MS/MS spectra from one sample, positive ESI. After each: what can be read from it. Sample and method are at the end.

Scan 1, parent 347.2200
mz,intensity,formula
283.2056,999,C20H27O+
285.2213,453,C20H29O+
311.2006,367,C21H27O2+
303.2319,357,C20H31O2+
329.2112,340,C21H29O3+
267.2108,316,C20H27+
175.1482,237,C13H19+
301.2163,225,C20H29O2+
265.1951,216,C20H25+
347.2218,177,C21H31O4+ (precursor)
328.2347,150,
189.1275,97,C13H17O+
147.1168,96,C11H15+
111.0808,78,C7H11O+
173.1326,75,C13H17+
121.1015,71,C9H13+
161.0961,66,C11H13O+
293.1900,65,C21H25O+
161.1324,64,C12H17+
284.2089,63,
95.0861,58,C7H11+
159.1169,55,C12H15+
Assignment: Ion C21H31O4+, likely [M+H]+ of C21H30O4; structure open. Retention time: 36.1 min.

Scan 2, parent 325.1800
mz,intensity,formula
325.1799,999,C21H25O3+ (precursor)
297.1850,746,C20H25O2+
307.1693,733,C21H23O2+
265.1588,419,C19H21O+
209.1326,393,C16H17+
237.1639,387,C18H21+
223.1482,322,C17H19+
279.1745,301,C20H23O+
283.1693,293,C19H23O2+
221.0445,255,
247.1482,254,C19H19+
251.1431,187,C18H19O+
235.1482,179,C18H19+
263.1430,141,C19H19O+
293.1536,130,C20H21O2+
249.1637,110,C19H21+
283.0966,102,
307.2058,96,
251.1795,91,C19H23+
261.1636,91,C20H21+
221.1326,84,C17H17+
253.1588,79,C18H21O+
Assignment: Composition C21H25O3+; not identified further. Retention time: 35.9 min.

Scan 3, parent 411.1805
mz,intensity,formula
325.1069,999,C19H17O5+
283.0964,792,C17H15O4+
221.0444,772,C11H9O5+
149.0598,476,C9H9O2+
307.0964,332,C19H15O4+
297.1121,264,C18H17O4+
123.0807,183,C8H11O+
109.0651,181,C7H9O+
279.1015,131,C18H15O3+
393.1696,125,C24H25O5+
203.0338,123,C11H7O4+
113.0601,83,C6H9O2+
375.1592,73,C24H23O4+
244.1093,72,
392.3028,70,
243.1017,69,C15H15O3+
365.1747,60,C23H25O4+
229.0860,48,C14H13O3+
121.0650,43,C8H9O+
203.1067,40,
255.1012,38,
69.0706,38,
Assignment: Composition C24H27O6+; not identified further. Retention time: 36.1 min.

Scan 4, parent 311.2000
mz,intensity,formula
311.2003,999,C21H27O2+ (precursor)
209.1325,156,C16H17+
269.1535,144,C18H21O2+
251.1430,136,C18H19O+
293.1898,130,C21H25O+
223.1481,97,C17H19+
293.1535,95,
265.1950,74,C20H25+
237.1637,74,C18H21+
189.1274,71,C13H17O+
157.1013,57,C12H13+
283.0602,56,
171.1169,56,C13H15+
292.1254,52,
275.1794,50,C21H23+
283.2057,48,C20H27O+
265.1586,48,C19H21O+
221.1325,45,C17H17+
251.1795,43,C19H23+
155.0856,42,C12H11+
211.1483,38,C16H19+
183.1170,32,C14H15+
Assignment: Ion formula probably C21H27O2+. May be an in-source fragment of scan 1. Retention time: 36.0 min.

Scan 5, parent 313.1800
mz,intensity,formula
91.0547,999,C7H7+
149.0233,520,C8H5O3+
295.0599,292,
241.1585,186,C17H21O+
313.1796,151,C20H25O3+ (precursor)
179.0339,96,
295.2054,81,
223.1480,75,C17H19+
253.1586,60,C18H21O+
295.1694,56,C20H23O2+
267.0651,49,
189.1273,49,C13H17O+
239.1429,45,C17H19O+
285.0757,32,
255.1742,31,
267.1742,30,
296.0634,27,
225.1637,26,
269.0806,25,
173.1326,24,
211.1481,24,
92.0581,23,
Assignment: Composition C20H25O3+; not identified further. Retention time: 36.4 min.

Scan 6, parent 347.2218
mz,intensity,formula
283.2056,999,C20H27O+
285.2213,443,C20H29O+
311.2006,384,C21H27O2+
329.2112,356,C21H29O3+
303.2319,355,C20H31O2+
267.2107,294,C20H27+
175.1482,235,C13H19+
301.2163,227,C20H29O2+
265.1951,225,C20H25+
347.2218,207,C21H31O4+ (precursor)
328.2352,162,
283.1710,79,C19H23O2+
173.1326,78,C13H17+
147.1169,75,C11H15+
293.1901,73,C21H25O+
161.0961,66,C11H13O+
273.1852,66,C18H25O2+
121.1015,62,C9H13+
111.0808,62,C7H11O+
223.1482,61,
211.1481,61,C16H19+
161.1325,61,C12H17+
Assignment: Ion C21H31O4+, likely [M+H]+ of C21H30O4; structure open. Retention time: 36.4 min.

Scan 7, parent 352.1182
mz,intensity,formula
352.1178,999,C20H18NO5+ (precursor)
189.0547,960,C11H9O3+
335.0913,538,C20H15O5+
233.0809,271,C13H13O4+
202.0863,241,C12H12NO2+
315.1590,197,
191.0703,197,C11H11O3+
190.0580,143,
316.1625,69,
307.0965,63,C19H15O4+
297.1486,56,
178.0500,45,C9H8NO3+
234.0844,45,
193.0496,44,C10H9O4+
309.1119,41,C19H17O4+
228.1677,41,
125.0963,32,
334.1071,31,
97.1017,30,
192.0737,30,
336.0946,28,
69.0343,26,
Assignment: Composition C20H18NO5+; not identified further. Retention time: 36.1 min.

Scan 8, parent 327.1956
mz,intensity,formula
327.1956,999,C21H27O3+ (precursor)
309.1850,369,C21H25O2+
267.1743,352,C19H23O+
98.9846,312,
281.1901,191,C20H25O+
309.2213,178,
263.1794,128,C20H23+
249.1638,127,C19H21+
187.1482,125,C14H19+
253.1951,124,C19H25+
239.1794,118,C18H23+
237.1637,111,C18H21+
174.9922,108,
269.1900,106,C19H25O+
291.1744,102,C21H23O+
253.1589,101,C18H21O+
173.1326,89,C13H17+
187.1117,87,C13H15O+
255.1745,82,C18H23O+
299.2010,80,C20H27O2+
183.1169,80,C14H15+
225.1638,78,C17H21+
Assignment: Composition C21H27O3+; not identified further. Retention time: 36.3 min.

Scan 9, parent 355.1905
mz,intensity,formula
295.1694,999,C20H23O2+
355.1903,696,C22H27O4+ (precursor)
267.1744,406,C19H23O+
337.1799,359,C22H25O3+
222.0762,315,
337.1080,280,
249.1640,242,C19H21+
309.1850,196,C21H25O2+
295.0602,137,
239.1430,106,C17H19O+
296.1753,104,
327.1956,101,C21H27O3+
312.0867,90,
178.0500,84,
291.1743,82,C21H23O+
311.2005,76,C21H27O2+
281.1538,72,C19H21O2+
253.1587,60,C18H21O+
309.1129,57,
249.1840,55,
319.1694,55,C22H23O2+
277.1587,52,C20H21O+
Assignment: Composition C22H27O4+; not identified further. Retention time: 36.0 min.

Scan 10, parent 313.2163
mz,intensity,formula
91.0547,999,C7H7+
313.2161,538,C21H29O2+ (precursor)
149.0234,504,
295.0601,363,
241.1587,139,C17H21O+
179.0340,119,
295.2057,110,C21H27O+
239.1431,78,C17H19O+
173.1326,63,C13H17+
267.0652,62,
223.1482,59,C17H19+
295.1695,56,
253.1588,49,C18H21O+
267.1744,48,C19H23O+
296.0635,38,
277.1951,36,
189.1275,34,
239.1794,34,
92.0582,34,
211.1481,32,
269.0809,31,
171.1169,31,
Assignment: Composition C21H29O2+; not identified further. Retention time: 36.0 min.

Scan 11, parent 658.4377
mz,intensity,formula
227.1641,999,C13H23O3+
89.0603,126,C4H9O2+
133.0860,119,C6H13O3+
271.1905,37,
177.1122,34,
228.1676,33,
Assignment: Ion C31H64NO13+, likely [M+NH4]+ of C31H60O13; structure open. Retention time: 36.2 min.
Possible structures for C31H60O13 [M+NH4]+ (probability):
  CC(=O)CCCCCCCCC(=O)OCCOCCOCCOCCOCCOCCOCCOCCOCCOCCO (in silico), p=13%
  C=C(CCCCCCCCC(=O)O)OCCOCCOCCOCCOCCOCCOCCOCCOCCOCCO (in silico), p=4%
  something else, p=83%

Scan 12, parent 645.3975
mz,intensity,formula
645.3971,999,C35H58NaO9+ (precursor)
203.0527,194,C6H12NaO6+
213.1486,120,C12H21O3+
561.3035,76,C29H46NaO9+
533.3088,65,C28H46NaO8+
465.3341,56,C29H46NaO3+
214.1518,26,
133.0860,25,
89.0603,25,
381.2397,15,C23H34NaO3+
257.1750,13,C14H25O4+
381.2042,8,C22H30NaO4+
327.2318,7,
195.0288,7,
177.1122,6,
562.3071,6,
Assignment: Ion C35H58NaO9+, likely [M+Na]+ of C35H58O9; structure open. Retention time: 35.9 min.

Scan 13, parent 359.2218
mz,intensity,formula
323.2005,999,C22H27O2+
341.2112,516,C22H29O3+
331.2267,203,C21H31O3+
359.2216,202,C22H31O4+ (precursor)
295.2057,177,C21H27O+
305.1900,122,C22H25O+
313.2166,102,C21H29O2+
145.1013,98,C11H13+
171.1169,91,C13H15+
119.0858,80,C9H11+
277.1951,75,C21H25+
324.2040,73,
299.1643,73,C19H23O3+
285.1853,67,C19H25O2+
189.1274,64,C13H17O+
229.1222,62,C15H17O2+
223.1481,60,C17H19+
281.1536,58,C19H21O2+
217.1224,57,C14H17O2+
203.1067,56,C13H15O2+
243.1380,55,C16H19O2+
313.1797,52,C20H25O3+
Assignment: Composition C22H31O4+; not identified further. Retention time: 36.1 min.
Possible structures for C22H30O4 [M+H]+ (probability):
  Indoxamycin D, CC=C(CO)C1OC2C(C)=CC(C)(C=CC(=O)O)C3C(C)=CC1(C)C23C, p=6%
  Indoxamycin F, C=C1C(O)C(C)(C=CC(=O)O)C2C(C)=CC3(C)C(C(C)=CC)OC1C23C, p=4%
  CC12CCC(=O)CC1C(=O)CC1C2CCC2(C)C1CCC21CCC(=O)O1, p=3%
  something else, p=87%

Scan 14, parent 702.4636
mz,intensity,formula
227.1641,999,C13H23O3+
89.0603,169,C4H9O2+
133.0860,157,C6H13O3+
341.2112,64,C22H29O3+
177.1122,44,C8H17O4+
271.1905,32,
228.1674,28,
Assignment: Ion C33H68NO14+, likely [M+NH4]+ of C33H64O14; structure open. Retention time: 36.4 min.

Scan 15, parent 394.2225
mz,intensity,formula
315.1953,999,C20H27O3+
227.1641,945,C13H23O3+
273.1847,531,C18H25O2+
333.2058,397,C20H29O4+
331.1902,391,C20H27O4+
313.1797,248,C20H25O3+
297.1848,220,C20H25O2+
271.1692,215,C18H23O2+
295.1693,77,C20H23O2+
255.1743,71,C18H23O+
287.2004,57,C19H27O2+
316.1988,56,
359.1854,51,C21H27O5+
211.1482,49,C16H19+
253.1588,45,C18H21O+
341.2112,40,
269.1901,38,
237.1637,37,
281.1534,37,
279.1743,28,
269.1535,27,
299.1642,26,
Assignment: Ion C21H32NO6+, likely [M+NH4]+ of C21H28O6; structure open. Retention time: 36.3 min.

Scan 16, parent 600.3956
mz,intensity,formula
213.1484,999,C12H21O3+
257.1745,664,C14H25O4+
89.0602,254,C4H9O2+
133.0860,250,C6H13O3+
169.1223,188,C10H17O2+
301.2007,124,C16H29O5+
345.2269,99,
99.0445,86,C5H7O2+
177.1121,76,C8H17O4+
141.1273,51,C9H17O+
161.1072,50,
389.2530,45,
214.1517,29,
565.3580,23,
178.0499,20,
313.0704,20,
Assignment: Ion C28H58NO12+, likely [M+NH4]+ of C28H54O12; structure open. Retention time: 36.3 min.

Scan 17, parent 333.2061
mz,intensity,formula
189.0546,999,C11H9O3+
315.1954,954,C20H27O3+
273.1848,584,C18H25O2+
333.2060,466,C20H29O4+ (precursor)
297.1849,380,C20H25O2+
227.1642,287,C13H23O3+
315.1592,185,
233.0808,170,C13H13O4+
255.1744,159,C18H23O+
271.1693,137,C18H23O2+
287.2005,123,C19H27O2+
237.1636,123,C18H21+
279.1742,108,C20H23O+
269.1899,90,C19H25O+
211.1481,89,C16H19+
227.1793,70,C17H23+
121.1014,66,C9H13+
297.1492,61,
272.1730,61,
315.2323,61,
300.0582,58,
191.0703,56,C11H11O3+
Assignment: Composition C20H29O4+; not identified further. Retention time: 36.2 min.

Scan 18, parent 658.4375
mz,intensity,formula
227.1642,999,C13H23O3+
89.0603,120,C4H9O2+
133.0860,118,C6H13O3+
271.1903,42,C15H27O4+
228.1676,35,
177.1123,34,
Assignment: Ion C31H64NO13+, likely [M+NH4]+ of C31H60O13; structure open. Retention time: 35.9 min.
Possible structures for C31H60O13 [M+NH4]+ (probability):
  CC(=O)CCCCCCCCC(=O)OCCOCCOCCOCCOCCOCCOCCOCCOCCOCCO (in silico), p=13%
  C=C(CCCCCCCCC(=O)O)OCCOCCOCCOCCOCCOCCOCCOCCOCCOCCO (in silico), p=4%
  something else, p=83%

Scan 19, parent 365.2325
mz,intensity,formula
123.1171,999,C9H15+
187.0755,711,C12H11O2+
189.0911,674,C12H13O2+
311.2006,654,C21H27O2+
147.1169,551,C11H15+
139.1118,518,C9H15O+
191.1068,432,C12H15O2+
95.0861,416,C7H11+
161.0962,400,C11H13O+
135.1169,339,C10H15+
121.1015,338,C9H13+
107.0859,337,C8H11+
283.2056,317,C20H27O+
111.0808,305,C7H11O+
231.1381,301,C15H19O2+
241.1223,293,
145.1012,280,C11H13+
149.1326,269,C11H17+
215.1794,263,C16H23+
243.1381,255,
329.2111,235,C21H29O3+
109.1015,230,C8H13+
Assignment: Ion C21H33O5+, likely [M+H]+ of C21H32O5; structure open. Retention time: 36.0 min.

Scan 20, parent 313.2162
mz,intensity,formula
91.0547,999,C7H7+
149.0233,504,
295.0599,405,
313.2159,388,C21H29O2+ (precursor)
241.1585,158,C17H21O+
179.0338,127,
295.2055,90,C21H27O+
223.1480,72,C17H19+
267.0650,70,
239.1429,52,C17H19O+
295.1692,46,
189.1274,44,C13H17O+
253.1585,43,C18H21O+
285.0757,40,
173.1325,40,
296.0634,39,
269.0807,34,
92.0581,30,
255.1742,29,
267.1741,29,
277.1949,27,
171.1168,24,
Assignment: Composition C21H29O2+; not identified further. Retention time: 36.3 min.

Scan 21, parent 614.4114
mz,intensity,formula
227.1641,999,C13H23O3+
89.0603,112,C4H9O2+
133.0860,107,C6H13O3+
341.2111,40,
228.1675,35,
177.1122,32,
271.1904,27,
Assignment: Ion C29H60NO12+, likely [M+NH4]+ of C29H56O12; structure open. Retention time: 36.4 min.

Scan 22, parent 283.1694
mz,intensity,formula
209.1325,999,C16H17+
223.1481,688,C17H19+
251.1430,356,C18H19O+
283.1693,333,C19H23O2+ (precursor)
265.0859,213,
237.0910,205,
219.0805,183,
193.0860,181,
209.0961,143,C15H13O+
247.0754,140,
221.0961,61,C16H13O+
237.1638,51,C18H21+
121.0287,50,C7H5O2+
224.1515,46,
210.1353,45,
159.0441,40,C10H7O2+
265.1951,40,
249.1121,37,
265.1586,34,
209.0445,25,
266.0896,24,
193.0998,24,
Assignment: Composition C19H23O2+; not identified further. Retention time: 36.2 min.

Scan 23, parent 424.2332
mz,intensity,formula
257.1747,999,C14H25O4+
213.1485,646,C12H21O3+
357.1696,608,C21H25O5+
375.1803,419,C21H27O6+
269.1536,294,
347.1852,274,C20H27O5+
389.2533,241,
329.1747,241,C20H25O4+
297.1486,215,C19H21O3+
339.1591,198,C21H23O4+
169.1224,151,C10H17O2+
311.1642,147,C20H23O3+
279.1379,143,C19H19O2+
283.1693,135,C19H23O2+
223.1481,132,C17H19+
251.1431,121,
301.2010,103,C16H29O5+
356.1128,100,
222.0760,96,C11H12NO4+
233.1324,92,C18H17+
389.1964,91,C22H29O6+
293.1536,83,C20H21O2+
Assignment: Ion C22H34NO7+, likely [M+NH4]+ of C22H30O7; structure open. Likely class: Prenol lipids. Retention time: 36.2 min.
Possible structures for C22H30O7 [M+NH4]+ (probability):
  C=C1CC23CC1(O)CCC2C1(C=O)CC(O)CC(C)(C(=O)OC)C1C3C(=O)OC, p=10%
  C=C1CC23CC1(O)C(O)CC2C1(C=O)CCCC(C)(C(=O)OC)C1C3C(=O)OC, p=5%
  something else, p=85%

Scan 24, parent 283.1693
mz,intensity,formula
209.1325,999,C16H17+
223.1481,770,C17H19+
251.1430,400,C18H19O+
283.1693,260,C19H23O2+ (precursor)
237.0910,116,
265.0859,93,
209.0964,90,C15H13O+
219.0806,71,
210.1356,50,
224.1514,45,
221.0961,35,
237.1639,32,
247.0755,29,
209.0447,28,
252.1462,23,
121.0287,21,
Assignment: Composition C19H23O2+; not identified further. Retention time: 36.0 min.

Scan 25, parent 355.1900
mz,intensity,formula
295.1692,999,C20H23O2+
355.1899,805,C22H27O4+ (precursor)
267.1743,437,C19H23O+
337.1797,374,C22H25O3+
337.1078,249,
309.1848,235,C21H25O2+
249.1639,223,C19H21+
178.0499,198,
311.2004,145,C21H27O2+
222.0761,141,
137.0597,131,C8H9O2+
312.0863,130,
327.1955,113,C21H27O3+
239.1429,106,C17H19O+
295.0600,102,
291.1740,102,C21H23O+
173.1325,98,C13H17+
296.1754,91,
281.1536,90,C19H21O2+
249.1842,87,
204.1020,76,
253.1587,74,C18H21O+
Assignment: Composition C22H27O4+; not identified further. Retention time: 36.3 min.

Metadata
Sample origin: Aspergillus nidulans
Instrument: Q Exactive
Preparation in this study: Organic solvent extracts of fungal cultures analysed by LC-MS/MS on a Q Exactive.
Genotype: wild type
Extract: organic solvent extract
Strain: FGSC A4
Dataset: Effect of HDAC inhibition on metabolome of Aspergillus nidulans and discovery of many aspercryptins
